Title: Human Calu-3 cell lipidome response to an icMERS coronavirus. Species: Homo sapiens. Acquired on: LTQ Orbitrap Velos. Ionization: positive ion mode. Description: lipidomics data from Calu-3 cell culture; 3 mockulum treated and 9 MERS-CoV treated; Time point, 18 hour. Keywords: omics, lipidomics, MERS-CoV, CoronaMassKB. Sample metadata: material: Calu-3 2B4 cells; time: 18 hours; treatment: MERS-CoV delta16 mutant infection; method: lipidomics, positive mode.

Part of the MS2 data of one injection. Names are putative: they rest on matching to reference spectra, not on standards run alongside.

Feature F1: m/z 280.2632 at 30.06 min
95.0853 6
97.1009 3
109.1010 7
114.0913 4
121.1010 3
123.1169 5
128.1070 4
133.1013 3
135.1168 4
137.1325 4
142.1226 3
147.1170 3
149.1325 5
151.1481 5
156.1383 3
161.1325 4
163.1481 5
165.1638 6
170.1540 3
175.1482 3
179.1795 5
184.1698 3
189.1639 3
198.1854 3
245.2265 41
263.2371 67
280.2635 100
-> The ion is C18H34NO+. Estimated probability 1.00.
Assigned peaks: m/z 95.0853 C7H11+; m/z 97.1009 C7H13+; m/z 109.1010 C8H13+; m/z 114.0913 C6H12NO+; m/z 121.1010 C9H13+; m/z 123.1169 C9H15+; m/z 128.1070 C7H14NO+; m/z 133.1013 C10H13+; m/z 135.1168 C10H15+; m/z 137.1325 C10H17+; m/z 142.1226 C8H16NO+; m/z 147.1170 C11H15+; m/z 149.1325 C11H17+; m/z 151.1481 C11H19+; m/z 156.1383 C9H18NO+; m/z 163.1481 C12H19+; m/z 165.1638 C12H21+; m/z 170.1540 C10H20NO+; m/z 179.1795 C13H23+; m/z 184.1698 C11H22NO+; m/z 198.1854 C12H24NO+; m/z 245.2265 C18H29+; m/z 263.2371 C18H31O+; m/z 280.2635 C18H34NO+ precursor

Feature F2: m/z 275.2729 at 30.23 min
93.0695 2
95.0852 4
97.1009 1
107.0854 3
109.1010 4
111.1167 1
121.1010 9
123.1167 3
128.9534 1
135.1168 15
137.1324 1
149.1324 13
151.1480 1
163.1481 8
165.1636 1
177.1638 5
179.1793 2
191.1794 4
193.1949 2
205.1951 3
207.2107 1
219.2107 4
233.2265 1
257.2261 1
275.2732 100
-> The ion is C20H35+. Likely class: Unsaturated hydrocarbons. Estimated probability 1.00.
Assigned peaks: m/z 93.0695 C7H9+; m/z 95.0852 C7H11+; m/z 97.1009 C7H13+; m/z 107.0854 C8H11+; m/z 109.1010 C8H13+; m/z 111.1167 C8H15+; m/z 121.1010 C9H13+; m/z 123.1167 C9H15+; m/z 135.1168 C10H15+; m/z 137.1324 C10H17+; m/z 149.1324 C11H17+; m/z 151.1480 C11H19+; m/z 163.1481 C12H19+; m/z 165.1636 C12H21+; m/z 177.1638 C13H21+; m/z 179.1793 C13H23+; m/z 191.1794 C14H23+; m/z 193.1949 C14H25+; m/z 205.1951 C15H25+; m/z 207.2107 C15H27+; m/z 219.2107 C16H27+; m/z 233.2265 C17H29+; m/z 275.2732 C20H35+ precursor

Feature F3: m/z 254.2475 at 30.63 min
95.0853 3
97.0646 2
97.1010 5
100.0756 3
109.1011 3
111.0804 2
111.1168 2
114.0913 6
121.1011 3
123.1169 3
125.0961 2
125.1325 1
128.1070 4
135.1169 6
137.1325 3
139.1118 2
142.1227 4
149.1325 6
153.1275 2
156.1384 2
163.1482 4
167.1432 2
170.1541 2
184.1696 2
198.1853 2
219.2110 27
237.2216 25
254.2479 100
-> C16H32NO+; most likely C16H31NO as [M+H]+. No structure assigned. Likely class: Fatty Acyls. Estimated probability 0.91.
Assigned peaks: m/z 95.0853 C7H11+; m/z 97.0646 C6H9O+; m/z 97.1010 C7H13+; m/z 100.0756 C5H10NO+; m/z 109.1011 C8H13+; m/z 111.0804 C7H11O+; m/z 111.1168 C8H15+; m/z 114.0913 C6H12NO+; m/z 121.1011 C9H13+; m/z 123.1169 C9H15+; m/z 125.0961 C8H13O+; m/z 125.1325 C9H17+; m/z 128.1070 C7H14NO+; m/z 135.1169 C10H15+; m/z 137.1325 C10H17+; m/z 139.1118 C9H15O+; m/z 142.1227 C8H16NO+; m/z 153.1275 C10H17O+; m/z 156.1384 C9H18NO+; m/z 167.1432 C11H19O+; m/z 170.1541 C10H20NO+; m/z 184.1696 C11H22NO+; m/z 198.1853 C12H24NO+; m/z 219.2110 C16H27+; m/z 237.2216 C16H29O+; m/z 254.2479 C16H32NO+ precursor

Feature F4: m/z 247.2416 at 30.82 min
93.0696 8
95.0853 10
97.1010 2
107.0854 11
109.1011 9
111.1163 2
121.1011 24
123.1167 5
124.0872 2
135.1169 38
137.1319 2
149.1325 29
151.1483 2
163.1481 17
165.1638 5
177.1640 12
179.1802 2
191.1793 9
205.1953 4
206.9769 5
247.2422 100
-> The ion is C18H31+. May be an in-source fragment. Estimated probability 1.00.
Assigned peaks: m/z 93.0696 C7H9+; m/z 95.0853 C7H11+; m/z 97.1010 C7H13+; m/z 107.0854 C8H11+; m/z 109.1011 C8H13+; m/z 111.1163 C8H15+; m/z 121.1011 C9H13+; m/z 123.1167 C9H15+; m/z 135.1169 C10H15+; m/z 137.1319 C10H17+; m/z 149.1325 C11H17+; m/z 151.1483 C11H19+; m/z 163.1481 C12H19+; m/z 165.1638 C12H21+; m/z 177.1640 C13H21+; m/z 179.1802 C13H23+; m/z 191.1793 C14H23+; m/z 205.1953 C15H25+; m/z 247.2422 C18H31+ precursor

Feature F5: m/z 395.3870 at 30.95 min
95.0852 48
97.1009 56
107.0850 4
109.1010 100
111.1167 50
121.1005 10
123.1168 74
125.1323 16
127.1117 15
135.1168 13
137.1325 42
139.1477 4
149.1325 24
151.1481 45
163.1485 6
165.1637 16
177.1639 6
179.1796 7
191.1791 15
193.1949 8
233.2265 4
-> C26H51O2+; most likely C26H50O2 as [M+H]+. No structure assigned. Estimated probability 0.80.
Assigned peaks: m/z 95.0852 C7H11+; m/z 97.1009 C7H13+; m/z 107.0850 C8H11+; m/z 109.1010 C8H13+; m/z 111.1167 C8H15+; m/z 121.1005 C9H13+; m/z 123.1168 C9H15+; m/z 125.1323 C9H17+; m/z 127.1117 C8H15O+; m/z 135.1168 C10H15+; m/z 137.1325 C10H17+; m/z 139.1477 C10H19+; m/z 149.1325 C11H17+; m/z 151.1481 C11H19+; m/z 163.1485 C12H19+; m/z 165.1637 C12H21+; m/z 177.1639 C13H21+; m/z 179.1796 C13H23+; m/z 191.1791 C14H23+; m/z 193.1949 C14H25+

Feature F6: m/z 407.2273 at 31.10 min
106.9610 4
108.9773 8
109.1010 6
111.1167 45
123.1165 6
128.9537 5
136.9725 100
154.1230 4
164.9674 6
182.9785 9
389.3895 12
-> C20H39O4S2+; most likely C20H38O4S2 as [M+H]+. No structure assigned. Estimated probability 0.93.
Assigned peaks: m/z 106.9610 C2H3OS2+; m/z 108.9773 C2H5OS2+; m/z 109.1010 C8H13+; m/z 111.1167 C8H15+; m/z 123.1165 C9H15+; m/z 136.9725 C3H5O2S2+; m/z 164.9674 C4H5O3S2+; m/z 182.9785 C4H7O4S2+
Candidates for C20H38O4S2 [M+H]+, with the chance of each: CCCCC(CC)COC(=O)CSSCC(=O)OCC(CC)CCCC, p=26%; CC(C)CCCCCOC(=O)CSSCC(=O)OCCCCCC(C)C, p=12%; octyl 2-[(2-octoxy-2-oxoethyl)disulfanyl]acetate, CCCCCCCCOC(=O)CSSCC(=O)OCCCCCCCC, p=6%; none of these, p=56%

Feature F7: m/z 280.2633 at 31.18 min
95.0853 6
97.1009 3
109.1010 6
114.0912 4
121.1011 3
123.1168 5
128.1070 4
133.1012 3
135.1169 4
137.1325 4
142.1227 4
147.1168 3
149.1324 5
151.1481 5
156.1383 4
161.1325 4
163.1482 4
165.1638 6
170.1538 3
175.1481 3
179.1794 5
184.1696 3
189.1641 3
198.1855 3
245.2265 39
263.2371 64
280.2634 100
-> The ion is C18H34NO+. Estimated probability 1.00.
Assigned peaks: m/z 95.0853 C7H11+; m/z 97.1009 C7H13+; m/z 109.1010 C8H13+; m/z 114.0912 C6H12NO+; m/z 121.1011 C9H13+; m/z 123.1168 C9H15+; m/z 128.1070 C7H14NO+; m/z 133.1012 C10H13+; m/z 135.1169 C10H15+; m/z 137.1325 C10H17+; m/z 142.1227 C8H16NO+; m/z 147.1168 C11H15+; m/z 149.1324 C11H17+; m/z 151.1481 C11H19+; m/z 156.1383 C9H18NO+; m/z 163.1482 C12H19+; m/z 165.1638 C12H21+; m/z 170.1538 C10H20NO+; m/z 179.1794 C13H23+; m/z 184.1696 C11H22NO+; m/z 198.1855 C12H24NO+; m/z 245.2265 C18H29+; m/z 263.2371 C18H31O+; m/z 280.2634 C18H34NO+ precursor

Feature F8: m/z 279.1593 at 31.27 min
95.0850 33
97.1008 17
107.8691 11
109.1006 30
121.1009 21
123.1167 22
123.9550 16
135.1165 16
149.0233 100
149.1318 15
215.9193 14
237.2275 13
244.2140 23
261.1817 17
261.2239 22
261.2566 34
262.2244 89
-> C16H23O4+; most likely C16H22O4 as [M+H]+. No structure assigned. Likely class: Benzene and substituted derivatives. Estimated probability 0.96.
Assigned peaks: m/z 95.0850 C7H11+; m/z 97.1008 C7H13+; m/z 109.1006 C8H13+; m/z 121.1009 C9H13+; m/z 123.1167 C9H15+; m/z 135.1165 C10H15+; m/z 149.0233 C8H5O3+; m/z 149.1318 C11H17+
Candidates for C16H22O4 [M+H]+, with the chance of each: Dibutyl phthalate, CCCCOC(=O)c1ccccc1C(=O)OCCCC, p=30%; Diisobutyl phthalate, CC(C)COC(=O)c1ccccc1C(=O)OCC(C)C, p=11%; MEHP, CCCCC(CC)COC(=O)c1ccccc1C(=O)O, p=5%; none of these, p=54%

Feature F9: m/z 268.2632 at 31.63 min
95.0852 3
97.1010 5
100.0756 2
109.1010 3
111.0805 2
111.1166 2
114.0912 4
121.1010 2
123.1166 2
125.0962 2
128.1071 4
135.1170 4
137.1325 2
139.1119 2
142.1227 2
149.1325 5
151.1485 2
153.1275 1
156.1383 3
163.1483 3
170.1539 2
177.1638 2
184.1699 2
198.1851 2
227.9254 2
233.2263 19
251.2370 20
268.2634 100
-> The ion is C17H34NO+. Estimated probability 0.97.
Assigned peaks: m/z 95.0852 C7H11+; m/z 97.1010 C7H13+; m/z 100.0756 C5H10NO+; m/z 109.1010 C8H13+; m/z 111.0805 C7H11O+; m/z 111.1166 C8H15+; m/z 114.0912 C6H12NO+; m/z 121.1010 C9H13+; m/z 123.1166 C9H15+; m/z 125.0962 C8H13O+; m/z 128.1071 C7H14NO+; m/z 135.1170 C10H15+; m/z 137.1325 C10H17+; m/z 139.1119 C9H15O+; m/z 142.1227 C8H16NO+; m/z 151.1485 C11H19+; m/z 153.1275 C10H17O+; m/z 156.1383 C9H18NO+; m/z 170.1539 C10H20NO+; m/z 184.1699 C11H22NO+; m/z 198.1851 C12H24NO+; m/z 233.2263 C17H29+; m/z 251.2370 C17H31O+; m/z 268.2634 C17H34NO+ precursor

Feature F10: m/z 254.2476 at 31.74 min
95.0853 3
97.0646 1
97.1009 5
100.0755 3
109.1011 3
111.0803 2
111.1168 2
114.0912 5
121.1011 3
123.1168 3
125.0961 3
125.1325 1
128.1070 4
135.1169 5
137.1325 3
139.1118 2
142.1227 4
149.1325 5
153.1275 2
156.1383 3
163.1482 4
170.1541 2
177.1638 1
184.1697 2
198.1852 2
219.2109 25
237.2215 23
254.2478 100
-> C16H32NO+; most likely C16H31NO as [M+H]+. No structure assigned. Estimated probability 0.91.
Assigned peaks: m/z 95.0853 C7H11+; m/z 97.0646 C6H9O+; m/z 97.1009 C7H13+; m/z 100.0755 C5H10NO+; m/z 109.1011 C8H13+; m/z 111.0803 C7H11O+; m/z 111.1168 C8H15+; m/z 114.0912 C6H12NO+; m/z 121.1011 C9H13+; m/z 123.1168 C9H15+; m/z 125.0961 C8H13O+; m/z 125.1325 C9H17+; m/z 128.1070 C7H14NO+; m/z 135.1169 C10H15+; m/z 137.1325 C10H17+; m/z 139.1118 C9H15O+; m/z 142.1227 C8H16NO+; m/z 153.1275 C10H17O+; m/z 156.1383 C9H18NO+; m/z 170.1541 C10H20NO+; m/z 177.1638 C13H21+; m/z 184.1697 C11H22NO+; m/z 198.1852 C12H24NO+; m/z 219.2109 C16H27+; m/z 237.2215 C16H29O+; m/z 254.2478 C16H32NO+ precursor

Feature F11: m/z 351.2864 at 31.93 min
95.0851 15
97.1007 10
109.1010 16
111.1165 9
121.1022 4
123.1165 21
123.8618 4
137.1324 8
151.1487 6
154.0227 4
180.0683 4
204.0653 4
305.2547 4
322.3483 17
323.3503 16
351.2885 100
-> The ion is C20H40NaO3+. Another ion of the same compound would help confirm this. Estimated probability 0.96.
Assigned peaks: m/z 95.0851 C7H11+; m/z 97.1007 C7H13+; m/z 109.1010 C8H13+; m/z 111.1165 C8H15+; m/z 123.1165 C9H15+; m/z 137.1324 C10H17+; m/z 151.1487 C11H19+; m/z 351.2885 C20H40NaO3+ precursor

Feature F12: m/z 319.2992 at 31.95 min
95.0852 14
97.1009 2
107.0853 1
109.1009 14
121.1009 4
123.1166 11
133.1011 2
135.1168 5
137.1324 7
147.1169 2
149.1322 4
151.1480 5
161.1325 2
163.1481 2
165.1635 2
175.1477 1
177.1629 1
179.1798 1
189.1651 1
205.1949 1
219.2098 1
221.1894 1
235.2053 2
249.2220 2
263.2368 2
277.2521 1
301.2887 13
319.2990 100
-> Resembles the [M+H-H2O]+ spectrum of FA 18:2 (m/z 263.2369); the precursor differs by +C4H8. That gives C22H39O+. Reads as C4H8 more (longer chain). The scaffold is a hypothesis.
Assigned peaks: m/z 95.0852 C7H11+; m/z 97.1009 C7H13+; m/z 107.0853 C8H11+; m/z 109.1009 C8H13+; m/z 121.1009 C9H13+; m/z 123.1166 C9H15+; m/z 133.1011 C10H13+; m/z 135.1168 C10H15+; m/z 137.1324 C10H17+; m/z 147.1169 C11H15+; m/z 149.1322 C11H17+; m/z 151.1480 C11H19+; m/z 161.1325 C12H17+; m/z 163.1481 C12H19+; m/z 165.1635 C12H21+; m/z 175.1477 C13H19+; m/z 177.1629 C13H21+; m/z 179.1798 C13H23+; m/z 205.1949 C15H25+; m/z 219.2098 C16H27+; m/z 235.2053 C16H27O+; m/z 263.2368 C18H31O+; m/z 301.2887 C22H37+; m/z 319.2990 C22H39O+ precursor

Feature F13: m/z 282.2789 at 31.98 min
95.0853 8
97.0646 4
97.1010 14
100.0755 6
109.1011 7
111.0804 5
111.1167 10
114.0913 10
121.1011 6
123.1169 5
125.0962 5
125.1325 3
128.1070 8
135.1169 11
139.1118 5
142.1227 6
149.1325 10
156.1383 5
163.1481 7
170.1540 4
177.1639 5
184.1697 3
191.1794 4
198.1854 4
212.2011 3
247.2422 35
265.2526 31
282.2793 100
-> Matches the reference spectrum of FA 18:1 amide: C18H35NO, ion [M+H]+. (fatty acid amide).
Assigned peaks: m/z 95.0853 C7H11+; m/z 97.0646 C6H9O+; m/z 97.1010 C7H13+; m/z 100.0755 C5H10NO+; m/z 109.1011 C8H13+; m/z 111.0804 C7H11O+; m/z 111.1167 C8H15+; m/z 114.0913 C6H12NO+; m/z 121.1011 C9H13+; m/z 123.1169 C9H15+; m/z 125.0962 C8H13O+; m/z 125.1325 C9H17+; m/z 128.1070 C7H14NO+; m/z 135.1169 C10H15+; m/z 139.1118 C9H15O+; m/z 142.1227 C8H16NO+; m/z 149.1325 C11H17+; m/z 156.1383 C9H18NO+; m/z 170.1540 C10H20NO+; m/z 184.1697 C11H22NO+; m/z 198.1854 C12H24NO+; m/z 212.2011 C13H26NO+; m/z 247.2422 C18H31+; m/z 265.2526 C18H33O+; m/z 282.2793 C18H36NO+ precursor

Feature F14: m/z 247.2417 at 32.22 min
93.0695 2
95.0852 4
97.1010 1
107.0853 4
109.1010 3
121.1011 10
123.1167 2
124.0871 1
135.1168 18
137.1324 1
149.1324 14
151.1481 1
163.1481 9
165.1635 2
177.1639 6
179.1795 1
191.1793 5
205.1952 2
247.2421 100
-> The ion is C18H31+. Estimated probability 1.00.
Assigned peaks: m/z 93.0695 C7H9+; m/z 95.0852 C7H11+; m/z 97.1010 C7H13+; m/z 107.0853 C8H11+; m/z 109.1010 C8H13+; m/z 121.1011 C9H13+; m/z 123.1167 C9H15+; m/z 135.1168 C10H15+; m/z 137.1324 C10H17+; m/z 149.1324 C11H17+; m/z 151.1481 C11H19+; m/z 163.1481 C12H19+; m/z 165.1635 C12H21+; m/z 177.1639 C13H21+; m/z 179.1795 C13H23+; m/z 191.1793 C14H23+; m/z 205.1952 C15H25+; m/z 247.2421 C18H31+ precursor

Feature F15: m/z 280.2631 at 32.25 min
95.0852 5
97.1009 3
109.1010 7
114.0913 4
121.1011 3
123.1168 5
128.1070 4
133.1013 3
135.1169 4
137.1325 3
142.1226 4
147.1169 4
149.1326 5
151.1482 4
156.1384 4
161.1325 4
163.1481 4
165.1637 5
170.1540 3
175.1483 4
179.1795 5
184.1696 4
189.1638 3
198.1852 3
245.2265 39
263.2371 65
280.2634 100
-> The ion is C18H34NO+. Likely class: Fatty Acyls. Estimated probability 1.00.
Assigned peaks: m/z 95.0852 C7H11+; m/z 97.1009 C7H13+; m/z 109.1010 C8H13+; m/z 114.0913 C6H12NO+; m/z 121.1011 C9H13+; m/z 123.1168 C9H15+; m/z 128.1070 C7H14NO+; m/z 133.1013 C10H13+; m/z 135.1169 C10H15+; m/z 137.1325 C10H17+; m/z 142.1226 C8H16NO+; m/z 147.1169 C11H15+; m/z 149.1326 C11H17+; m/z 151.1482 C11H19+; m/z 156.1384 C9H18NO+; m/z 163.1481 C12H19+; m/z 165.1637 C12H21+; m/z 170.1540 C10H20NO+; m/z 179.1795 C13H23+; m/z 184.1696 C11H22NO+; m/z 198.1852 C12H24NO+; m/z 245.2265 C18H29+; m/z 263.2371 C18H31O+; m/z 280.2634 C18H34NO+ precursor

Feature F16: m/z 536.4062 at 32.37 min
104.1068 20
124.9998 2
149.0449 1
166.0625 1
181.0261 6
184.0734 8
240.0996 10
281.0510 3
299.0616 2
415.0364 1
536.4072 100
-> C28H59NO6P+; most likely C28H58NO6P as [M+H]+. No structure assigned. Likely class: Glycerophospholipids. Estimated probability 0.98.
Assigned peaks: m/z 104.1068 C5H14NO+; m/z 124.9998 C2H6O4P+; m/z 166.0625 C5H13NO3P+; m/z 181.0261 C5H10O5P+; m/z 184.0734 C5H15NO4P+; m/z 240.0996 C8H19NO5P+; m/z 536.4072 C28H59NO6P+ precursor

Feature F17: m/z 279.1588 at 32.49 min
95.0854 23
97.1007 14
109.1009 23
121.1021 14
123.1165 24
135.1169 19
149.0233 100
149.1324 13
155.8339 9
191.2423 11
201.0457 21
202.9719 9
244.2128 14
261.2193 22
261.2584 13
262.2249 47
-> C16H23O4+; most likely C16H22O4 as [M+H]+. No structure assigned. Likely class: Benzene and substituted derivatives. Estimated probability 0.97.
Assigned peaks: m/z 95.0854 C7H11+; m/z 97.1007 C7H13+; m/z 109.1009 C8H13+; m/z 121.1021 C9H13+; m/z 123.1165 C9H15+; m/z 135.1169 C10H15+; m/z 149.0233 C8H5O3+; m/z 149.1324 C11H17+
Candidates for C16H22O4 [M+H]+, with the chance of each: Dibutyl phthalate, CCCCOC(=O)c1ccccc1C(=O)OCCCC, p=30%; Diisobutyl phthalate, CC(C)COC(=O)c1ccccc1C(=O)OCC(C)C, p=11%; MEHP, CCCCC(CC)COC(=O)c1ccccc1C(=O)O, p=5%; none of these, p=54%

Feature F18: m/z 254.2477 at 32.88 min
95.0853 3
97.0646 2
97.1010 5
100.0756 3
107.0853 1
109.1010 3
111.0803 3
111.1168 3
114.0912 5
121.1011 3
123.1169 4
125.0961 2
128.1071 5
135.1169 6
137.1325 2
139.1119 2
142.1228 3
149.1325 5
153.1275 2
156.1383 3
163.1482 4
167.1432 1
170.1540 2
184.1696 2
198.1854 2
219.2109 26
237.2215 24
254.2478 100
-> C16H32NO+; most likely C16H31NO as [M+H]+. No structure assigned. Likely class: Fatty Acyls. Estimated probability 0.91.
Assigned peaks: m/z 95.0853 C7H11+; m/z 97.0646 C6H9O+; m/z 97.1010 C7H13+; m/z 100.0756 C5H10NO+; m/z 107.0853 C8H11+; m/z 109.1010 C8H13+; m/z 111.0803 C7H11O+; m/z 111.1168 C8H15+; m/z 114.0912 C6H12NO+; m/z 121.1011 C9H13+; m/z 123.1169 C9H15+; m/z 125.0961 C8H13O+; m/z 128.1071 C7H14NO+; m/z 135.1169 C10H15+; m/z 137.1325 C10H17+; m/z 139.1119 C9H15O+; m/z 142.1228 C8H16NO+; m/z 153.1275 C10H17O+; m/z 156.1383 C9H18NO+; m/z 167.1432 C11H19O+; m/z 170.1540 C10H20NO+; m/z 184.1696 C11H22NO+; m/z 198.1854 C12H24NO+; m/z 219.2109 C16H27+; m/z 237.2215 C16H29O+; m/z 254.2478 C16H32NO+ precursor

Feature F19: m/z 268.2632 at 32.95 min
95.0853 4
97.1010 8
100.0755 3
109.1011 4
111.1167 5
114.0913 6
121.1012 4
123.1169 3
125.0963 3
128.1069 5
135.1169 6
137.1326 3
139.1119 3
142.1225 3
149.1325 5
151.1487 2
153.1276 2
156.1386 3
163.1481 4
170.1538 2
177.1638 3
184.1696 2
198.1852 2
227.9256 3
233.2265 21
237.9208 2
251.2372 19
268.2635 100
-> The ion is C17H34NO+. Estimated probability 0.98.
Assigned peaks: m/z 95.0853 C7H11+; m/z 97.1010 C7H13+; m/z 100.0755 C5H10NO+; m/z 109.1011 C8H13+; m/z 111.1167 C8H15+; m/z 114.0913 C6H12NO+; m/z 121.1012 C9H13+; m/z 123.1169 C9H15+; m/z 125.0963 C8H13O+; m/z 128.1069 C7H14NO+; m/z 135.1169 C10H15+; m/z 137.1326 C10H17+; m/z 139.1119 C9H15O+; m/z 142.1225 C8H16NO+; m/z 151.1487 C11H19+; m/z 153.1276 C10H17O+; m/z 156.1386 C9H18NO+; m/z 170.1538 C10H20NO+; m/z 184.1696 C11H22NO+; m/z 198.1852 C12H24NO+; m/z 233.2265 C17H29+; m/z 251.2372 C17H31O+; m/z 268.2635 C17H34NO+ precursor

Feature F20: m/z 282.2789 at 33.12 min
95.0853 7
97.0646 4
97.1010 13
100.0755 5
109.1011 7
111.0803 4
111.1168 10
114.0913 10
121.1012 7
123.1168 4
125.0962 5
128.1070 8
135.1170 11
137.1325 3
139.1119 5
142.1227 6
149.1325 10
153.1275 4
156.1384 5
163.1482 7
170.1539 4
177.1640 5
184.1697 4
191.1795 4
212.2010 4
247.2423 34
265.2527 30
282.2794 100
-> C18H35NO, seen as [M+H]+: FA 18:1 amide. The chain is known only by its carbons and double bonds. Compound class: fatty acid amide.
Assigned peaks: m/z 95.0853 C7H11+; m/z 97.0646 C6H9O+; m/z 97.1010 C7H13+; m/z 100.0755 C5H10NO+; m/z 109.1011 C8H13+; m/z 111.0803 C7H11O+; m/z 111.1168 C8H15+; m/z 114.0913 C6H12NO+; m/z 121.1012 C9H13+; m/z 123.1168 C9H15+; m/z 125.0962 C8H13O+; m/z 128.1070 C7H14NO+; m/z 135.1170 C10H15+; m/z 137.1325 C10H17+; m/z 139.1119 C9H15O+; m/z 142.1227 C8H16NO+; m/z 149.1325 C11H17+; m/z 153.1275 C10H17O+; m/z 156.1384 C9H18NO+; m/z 170.1539 C10H20NO+; m/z 184.1697 C11H22NO+; m/z 212.2010 C13H26NO+; m/z 247.2423 C18H31+; m/z 265.2527 C18H33O+; m/z 282.2794 C18H36NO+ precursor
